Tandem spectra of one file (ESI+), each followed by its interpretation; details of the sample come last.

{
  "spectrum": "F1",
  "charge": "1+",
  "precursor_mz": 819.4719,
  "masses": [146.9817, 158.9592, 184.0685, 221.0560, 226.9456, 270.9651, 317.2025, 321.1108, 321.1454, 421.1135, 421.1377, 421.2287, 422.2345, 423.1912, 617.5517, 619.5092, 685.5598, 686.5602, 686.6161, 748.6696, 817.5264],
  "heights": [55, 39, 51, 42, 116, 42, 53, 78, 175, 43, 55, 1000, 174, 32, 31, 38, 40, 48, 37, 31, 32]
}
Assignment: Composition C36H78NaO14P2+; not identified further. Likely class: Organic phosphoric acids and derivatives. It comes off at 10.9 min.

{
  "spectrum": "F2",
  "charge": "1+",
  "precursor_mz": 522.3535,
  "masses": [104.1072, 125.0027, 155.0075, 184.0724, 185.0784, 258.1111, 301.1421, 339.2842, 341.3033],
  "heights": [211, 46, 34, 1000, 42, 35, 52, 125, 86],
  "assignment": ["C5H14NO+", "", "", "C5H15NO4P+", "", "", "C11H26O7P+", "", "C21H41O3+"]
}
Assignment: Level 3: LPC 18:1 | C26H52NO7P | [M+H]+. It comes off at 6.6 min.

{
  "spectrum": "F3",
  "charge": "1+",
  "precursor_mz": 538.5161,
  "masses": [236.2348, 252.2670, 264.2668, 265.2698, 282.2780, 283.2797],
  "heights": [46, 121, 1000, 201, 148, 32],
  "assignment": ["C16H30N+", "C17H34N+", "C18H34N+", "", "C18H36NO+", ""]
}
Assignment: Lipid: Cer 18:1;O2/16:0 (C34H67NO3, [M+H]+). It comes off at 9.4 min.

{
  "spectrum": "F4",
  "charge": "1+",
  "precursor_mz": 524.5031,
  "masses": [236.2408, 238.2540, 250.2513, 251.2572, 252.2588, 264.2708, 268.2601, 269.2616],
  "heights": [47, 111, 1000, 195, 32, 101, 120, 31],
  "assignment": ["", "C16H32N+", "C17H32N+", "", "", "", "C17H34NO+", ""]
}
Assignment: C33H66NO3+; most likely C33H65NO3 as [M+H]+. No structure assigned. Likely class: Sphingolipids. It comes off at 9.2 min.

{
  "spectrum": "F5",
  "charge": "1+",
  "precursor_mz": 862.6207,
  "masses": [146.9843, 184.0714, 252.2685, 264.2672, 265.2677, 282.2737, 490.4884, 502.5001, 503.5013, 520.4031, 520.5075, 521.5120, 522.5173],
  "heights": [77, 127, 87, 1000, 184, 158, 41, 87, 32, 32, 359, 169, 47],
  "assignment": ["", "", "C17H34N+", "C18H34N+", "", "", "", "C34H64NO+", "", "", "C34H66NO2+", "", ""]
}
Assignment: C46H87NO13, [M+H]+: Hex2Cer 18:1;O2/16:0 or an isomer (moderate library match). Class: dihexosylceramide. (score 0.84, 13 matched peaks). It comes off at 8.4 min.

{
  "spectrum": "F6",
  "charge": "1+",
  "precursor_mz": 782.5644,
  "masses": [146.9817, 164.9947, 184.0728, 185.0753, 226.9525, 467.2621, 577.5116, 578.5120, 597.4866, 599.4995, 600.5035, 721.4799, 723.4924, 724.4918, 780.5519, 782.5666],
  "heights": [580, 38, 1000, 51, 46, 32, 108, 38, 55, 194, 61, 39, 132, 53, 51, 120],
  "assignment": ["C2H5NaO4P+", "", "", "", "", "", "", "", "", "", "", "", "C39H73NaO8P+ (loss of C3H9N)", "C38H72NNaO8P+ (loss of C4H10)", "", "precursor"]
}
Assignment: Composition C42H82NNaO8P+; not identified further. Likely class: Glycerophospholipids. It comes off at 12.3 min.

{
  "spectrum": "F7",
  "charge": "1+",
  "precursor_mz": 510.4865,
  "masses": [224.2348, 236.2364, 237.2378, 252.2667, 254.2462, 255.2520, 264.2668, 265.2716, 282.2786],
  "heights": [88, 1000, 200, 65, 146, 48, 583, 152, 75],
  "assignment": ["C15H30N+", "C16H30N+", "", "C17H34N+", "C16H32NO+", "", "C18H34N+", "", "C18H36NO+"]
}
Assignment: Lipid: Cer 32:1;O2 (C32H63NO3, [M+H]+). It comes off at 9.0 min.

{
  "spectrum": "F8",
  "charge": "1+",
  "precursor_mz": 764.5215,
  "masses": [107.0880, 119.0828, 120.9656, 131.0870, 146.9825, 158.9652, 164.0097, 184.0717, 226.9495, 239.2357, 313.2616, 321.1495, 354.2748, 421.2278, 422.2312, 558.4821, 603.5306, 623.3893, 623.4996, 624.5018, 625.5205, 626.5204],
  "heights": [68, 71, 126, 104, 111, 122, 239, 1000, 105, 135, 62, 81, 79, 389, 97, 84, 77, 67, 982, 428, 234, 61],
  "assignment": ["", "", "", "", "C4H4O4P+", "", "C4H7NO4P+", "C5H15NO4P+", "", "C16H31O+", "", "", "", "", "", "", "C39H71O4+", "", "C41H67O4+", "", "C41H69O4+", ""]
}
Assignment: Composition C43H75NO8P+; not identified further. Likely class: Glycerophospholipids. It comes off at 9.0 min.

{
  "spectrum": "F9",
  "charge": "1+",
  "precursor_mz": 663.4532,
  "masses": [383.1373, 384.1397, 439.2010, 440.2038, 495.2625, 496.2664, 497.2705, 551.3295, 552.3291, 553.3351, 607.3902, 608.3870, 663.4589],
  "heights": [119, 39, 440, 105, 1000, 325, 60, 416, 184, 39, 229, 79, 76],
  "assignment": ["C22H24O4P+", "", "C26H32O4P+", "", "C30H40O4P+", "", "", "C34H48O4P+", "", "", "C38H56O4P+ (loss of C4H8)", "", ""]
}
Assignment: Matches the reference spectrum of Tris(2,4-di-tert-butylphenyl)phosphate. Formula C42H63O4P, ion [M+H]+, structure CC(C)(C)c1ccc(OP(=O)(Oc2ccc(C(C)(C)C)cc2C(C)(C)C)Oc2ccc(C(C)(C)C)cc2C(C)(C)C)c(C(C)(C)C)c1. (Organic acids and derivatives / Organic phosphoric acids and derivatives). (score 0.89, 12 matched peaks). It comes off at 9.9 min.

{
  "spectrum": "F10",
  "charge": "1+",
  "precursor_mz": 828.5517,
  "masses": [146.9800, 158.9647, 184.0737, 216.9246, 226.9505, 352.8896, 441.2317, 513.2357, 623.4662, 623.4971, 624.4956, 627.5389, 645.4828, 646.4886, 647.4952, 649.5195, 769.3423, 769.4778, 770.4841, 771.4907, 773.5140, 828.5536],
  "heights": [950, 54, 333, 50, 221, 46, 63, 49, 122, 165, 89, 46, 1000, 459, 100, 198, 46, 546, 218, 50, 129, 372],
  "assignment": ["C2H5NaO4P+", "", "", "", "", "", "", "C27H39NaO6P+", "", "", "", "", "", "", "", "", "", "C43H71NaO8P+ (loss of C3H9N)", "", "C43H73NaO8P+ (loss of C3H7N)", "C45H74O8P+ (loss of CH6NNa)", "precursor"]
}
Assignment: Composition C46H80NNaO8P+; not identified further. Likely class: Glycerophospholipids. It comes off at 12.2 min.

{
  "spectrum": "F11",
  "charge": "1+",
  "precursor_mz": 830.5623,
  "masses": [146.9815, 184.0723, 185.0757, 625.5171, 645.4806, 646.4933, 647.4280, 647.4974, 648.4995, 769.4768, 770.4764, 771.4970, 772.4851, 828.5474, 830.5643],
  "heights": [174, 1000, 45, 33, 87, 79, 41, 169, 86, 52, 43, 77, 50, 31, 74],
  "assignment": ["C2H5NaO4P+", "", "", "", "", "", "", "", "", "", "", "C43H73NaO8P+ (loss of C3H9N)", "C42H72NNaO8P+ (loss of C4H10)", "", "precursor"]
}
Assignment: Composition C46H82NNaO8P+; not identified further. Likely class: Glycerophospholipids. It comes off at 7.9 min.

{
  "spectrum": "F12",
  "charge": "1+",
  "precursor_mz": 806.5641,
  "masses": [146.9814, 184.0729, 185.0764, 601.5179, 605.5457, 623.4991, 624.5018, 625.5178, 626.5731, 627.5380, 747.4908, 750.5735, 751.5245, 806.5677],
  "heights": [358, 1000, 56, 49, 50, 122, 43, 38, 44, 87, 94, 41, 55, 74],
  "assignment": ["", "C5H15NO4P+", "", "C39H69O4+", "C39H73O4+", "", "", "", "", "", "C43H72O8P+ (loss of C3H9N)", "C44H81NO6P+ (loss of C2O2)", "C43H76O8P+ (loss of C3H5N)", "precursor"]
}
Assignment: C46H81NO8P+; most likely C46H80NO8P as [M+H]+. No structure assigned. Likely class: Glycerophospholipids. It comes off at 8.5 min.

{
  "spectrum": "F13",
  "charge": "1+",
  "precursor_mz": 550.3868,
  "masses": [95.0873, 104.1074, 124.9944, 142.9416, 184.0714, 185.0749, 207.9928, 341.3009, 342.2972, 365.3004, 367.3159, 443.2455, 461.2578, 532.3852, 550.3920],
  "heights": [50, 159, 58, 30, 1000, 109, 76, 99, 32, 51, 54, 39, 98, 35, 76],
  "assignment": ["", "C5H14NO+", "", "", "C5H15NO4P+", "", "", "C21H41O3+", "", "C23H41O3+", "C23H43O3+", "", "", "", ""]
}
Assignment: lysophosphatidylcholine; LPC 20:1; C28H56NO7P; [M+H]+. It comes off at 6.6 min.

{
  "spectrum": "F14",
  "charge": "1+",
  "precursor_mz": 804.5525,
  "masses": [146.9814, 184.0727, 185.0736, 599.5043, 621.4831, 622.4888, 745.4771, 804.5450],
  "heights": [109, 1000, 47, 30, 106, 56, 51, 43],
  "assignment": ["", "C5H15NO4P+", "", "", "", "C37H69NO4P+", "C43H70O8P+ (loss of C3H9N)", "precursor"]
}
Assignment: Lipid PC 38:7 (C46H78NO8P, [M+H]+); chains and positions are not fixed. It comes off at 7.9 min.

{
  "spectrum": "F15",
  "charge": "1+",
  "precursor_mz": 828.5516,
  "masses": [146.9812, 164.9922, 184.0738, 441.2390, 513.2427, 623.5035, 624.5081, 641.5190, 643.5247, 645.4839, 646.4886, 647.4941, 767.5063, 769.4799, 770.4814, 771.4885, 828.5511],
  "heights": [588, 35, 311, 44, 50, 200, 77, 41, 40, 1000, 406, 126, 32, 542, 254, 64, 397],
  "assignment": ["C2H5NaO4P+", "", "", "", "", "", "", "", "", "", "", "", "", "C43H71NaO8P+ (loss of C3H9N)", "", "C43H73NaO8P+ (loss of C3H7N)", "precursor"]
}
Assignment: Composition C46H80NNaO8P+; not identified further. Likely class: Glycerophospholipids. It comes off at 7.6 min.

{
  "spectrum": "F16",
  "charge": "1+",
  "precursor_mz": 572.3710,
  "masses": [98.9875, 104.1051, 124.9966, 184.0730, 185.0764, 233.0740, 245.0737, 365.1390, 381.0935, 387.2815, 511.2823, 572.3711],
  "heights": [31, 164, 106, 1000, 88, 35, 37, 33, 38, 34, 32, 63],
  "assignment": ["", "", "", "C5H15NO4P+", "", "", "", "", "", "", "", ""]
}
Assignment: Level 3: LPC 22:4 | C30H54NO7P | [M+H]+. It comes off at 6.2 min.

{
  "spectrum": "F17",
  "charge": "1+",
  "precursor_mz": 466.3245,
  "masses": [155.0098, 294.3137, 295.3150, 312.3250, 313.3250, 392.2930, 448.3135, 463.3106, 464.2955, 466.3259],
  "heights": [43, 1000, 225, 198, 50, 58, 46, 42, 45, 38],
  "assignment": ["C3H8O5P+", "C20H40N+", "", "C20H42NO+", "", "C20H43NO4P+ (loss of C3H6O2)", "C23H47NO5P+ (loss of H2O)", "", "", "precursor"]
}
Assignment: C23H49NO6P+; most likely C23H48NO6P as [M+H]+. No structure assigned. Likely class: Glycerophospholipids. It comes off at 6.5 min.
Possible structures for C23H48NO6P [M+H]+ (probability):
- 9% CCCCCCCCC=CCCCCCCCCNCCOP(=O)(O)OCC(O)CO (in silico)
- 91% other

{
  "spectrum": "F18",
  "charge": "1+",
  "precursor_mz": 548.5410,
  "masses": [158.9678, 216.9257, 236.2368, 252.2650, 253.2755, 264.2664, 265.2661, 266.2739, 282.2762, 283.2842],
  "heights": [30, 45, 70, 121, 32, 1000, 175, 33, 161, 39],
  "assignment": ["", "", "C16H30N+", "", "", "C18H34N+", "", "", "C18H36NO+", ""]
}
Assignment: ceramide; Cer 18:1;O2/18:0; C36H71NO3; [M+H-H2O]+. It comes off at 10.0 min.

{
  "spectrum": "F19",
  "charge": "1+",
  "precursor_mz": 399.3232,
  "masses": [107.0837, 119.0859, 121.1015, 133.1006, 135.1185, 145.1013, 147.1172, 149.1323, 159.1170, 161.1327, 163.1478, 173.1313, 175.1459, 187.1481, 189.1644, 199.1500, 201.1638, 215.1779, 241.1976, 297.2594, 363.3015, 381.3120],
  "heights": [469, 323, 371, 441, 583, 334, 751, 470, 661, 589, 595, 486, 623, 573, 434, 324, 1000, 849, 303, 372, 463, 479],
  "assignment": ["C8H11+", "C9H11+", "C9H13+", "C10H13+", "", "C11H13+", "C11H15+", "C11H17+", "C12H15+", "C12H17+", "C12H19+", "C13H17+", "C13H19+", "C14H19+", "C14H21+", "", "C15H21+", "C16H23+", "", "", "C27H39+ (loss of 2 H2O)", "C27H41O+ (loss of H2O)"]
}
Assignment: Best ion formula, uncertain: C27H43O2+. It comes off at 6.8 min.

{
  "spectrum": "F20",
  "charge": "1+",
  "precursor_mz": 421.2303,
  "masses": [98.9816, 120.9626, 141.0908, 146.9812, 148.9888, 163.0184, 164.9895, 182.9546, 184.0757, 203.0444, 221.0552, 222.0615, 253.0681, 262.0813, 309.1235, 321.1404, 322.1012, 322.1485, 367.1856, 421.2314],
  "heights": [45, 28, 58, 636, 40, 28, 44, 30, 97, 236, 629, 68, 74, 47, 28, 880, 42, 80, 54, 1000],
  "assignment": ["", "", "C8H13O2+", "C2H5NaO4P+", "", "", "", "", "", "", "", "", "", "", "", "C12H27NaO6P+", "", "", "", "precursor"]
}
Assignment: C18H39NaO7P+; most likely C18H39O7P as [M+Na]+. No structure assigned. Likely class: Organic phosphoric acids and derivatives. It comes off at 7.3 min.
Possible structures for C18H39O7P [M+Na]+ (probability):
- 17% Tri(butoxyethyl)phosphate, CCCCOCCOP(=O)(OCCOCCCC)OCCOCCCC
- 83% other

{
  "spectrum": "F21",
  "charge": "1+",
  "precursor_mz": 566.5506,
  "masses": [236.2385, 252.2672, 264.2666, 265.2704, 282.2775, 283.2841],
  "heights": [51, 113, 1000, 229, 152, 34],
  "assignment": ["", "C17H34N+", "C18H34N+", "", "C18H36NO+", ""]
}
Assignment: Level 3: Cer 18:1;O2/18:0 | C36H71NO3 | [M+H]+. It comes off at 10.0 min.

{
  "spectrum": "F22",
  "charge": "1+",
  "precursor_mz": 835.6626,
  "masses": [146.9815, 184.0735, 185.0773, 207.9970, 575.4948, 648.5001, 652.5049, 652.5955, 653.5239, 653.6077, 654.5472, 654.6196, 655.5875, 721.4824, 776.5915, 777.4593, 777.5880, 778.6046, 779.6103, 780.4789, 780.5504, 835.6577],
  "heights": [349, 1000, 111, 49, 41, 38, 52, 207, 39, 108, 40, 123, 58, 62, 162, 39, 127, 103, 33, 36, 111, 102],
  "assignment": ["C2H5NaO4P+", "", "", "C3H8NNaO6P+", "", "", "", "", "", "", "", "", "", "", "C44H84NNaO6P+ (loss of C3H9N)", "", "C43H83N2NaO6P+ (loss of C4H10)", "C44H86NNaO6P+ (loss of C3H7N)", "", "", "", "precursor"]
}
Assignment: Composition C47H93N2NaO6P+; not identified further. Likely class: Sphingolipids. It comes off at 8.4 min.

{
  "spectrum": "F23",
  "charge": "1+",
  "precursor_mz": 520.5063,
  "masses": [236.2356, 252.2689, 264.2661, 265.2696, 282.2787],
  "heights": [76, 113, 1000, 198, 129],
  "assignment": ["C16H30N+", "C17H34N+", "C18H34N+", "", "C18H36NO+"]
}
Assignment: Cer 18:1;O2/16:0, C34H67NO3, [M+H-H2O]+; ceramide by its class-specific fragments. Double-bond positions are not determined. It comes off at 9.4 min.

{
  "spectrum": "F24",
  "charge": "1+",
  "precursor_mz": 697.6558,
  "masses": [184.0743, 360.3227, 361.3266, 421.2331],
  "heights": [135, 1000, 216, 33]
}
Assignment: Composition C44H86N2NaO2+; not identified further. This ion alone may not settle the call. It comes off at 8.3 min.

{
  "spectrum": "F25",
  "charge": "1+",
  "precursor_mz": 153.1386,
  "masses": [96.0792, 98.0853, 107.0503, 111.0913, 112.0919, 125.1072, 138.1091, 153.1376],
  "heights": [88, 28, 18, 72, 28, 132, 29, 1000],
  "assignment": ["C6H10N+ (loss of C3H7N)", "", "", "C6H11N2+ (loss of C3H6)", "", "C7H13N2+ (loss of C2H4)", "", "precursor"]
}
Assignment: Composition C9H17N2+; not identified further. Likely class: Azepanes. It comes off at 11.3 min.

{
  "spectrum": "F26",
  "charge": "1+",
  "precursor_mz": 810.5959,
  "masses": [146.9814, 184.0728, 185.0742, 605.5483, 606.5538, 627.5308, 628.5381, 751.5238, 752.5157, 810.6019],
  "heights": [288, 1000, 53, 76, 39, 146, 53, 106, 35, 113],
  "assignment": ["C2H5NaO4P+", "", "", "", "", "", "", "C41H77NaO8P+ (loss of C3H9N)", "", "precursor"]
}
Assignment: Composition C44H86NNaO8P+; not identified further. Likely class: Glycerophospholipids. It comes off at 8.0 min.

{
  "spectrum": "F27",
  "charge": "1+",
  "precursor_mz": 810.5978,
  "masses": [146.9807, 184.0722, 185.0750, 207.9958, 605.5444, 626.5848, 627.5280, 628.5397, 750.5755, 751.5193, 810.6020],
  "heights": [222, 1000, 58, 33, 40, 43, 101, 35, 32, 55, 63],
  "assignment": ["C2H5NaO4P+", "", "", "", "", "", "", "", "", "C41H77NaO8P+ (loss of C3H9N)", "precursor"]
}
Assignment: Composition C44H86NNaO8P+; not identified further. Likely class: Glycerophospholipids. It comes off at 8.6 min.

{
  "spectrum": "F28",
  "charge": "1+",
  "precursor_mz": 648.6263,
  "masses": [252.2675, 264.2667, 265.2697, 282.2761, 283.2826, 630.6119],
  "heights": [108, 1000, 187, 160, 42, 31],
  "assignment": ["C17H34N+", "C18H34N+", "", "C18H36NO+", "", ""]
}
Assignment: Head-group and chain ions give ceramide: Cer 18:1;O2/24:1, C42H81NO3, [M+H]+. It comes off at 11.5 min.

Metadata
Source given for the study: animalia
MS platform: maXis
Preparation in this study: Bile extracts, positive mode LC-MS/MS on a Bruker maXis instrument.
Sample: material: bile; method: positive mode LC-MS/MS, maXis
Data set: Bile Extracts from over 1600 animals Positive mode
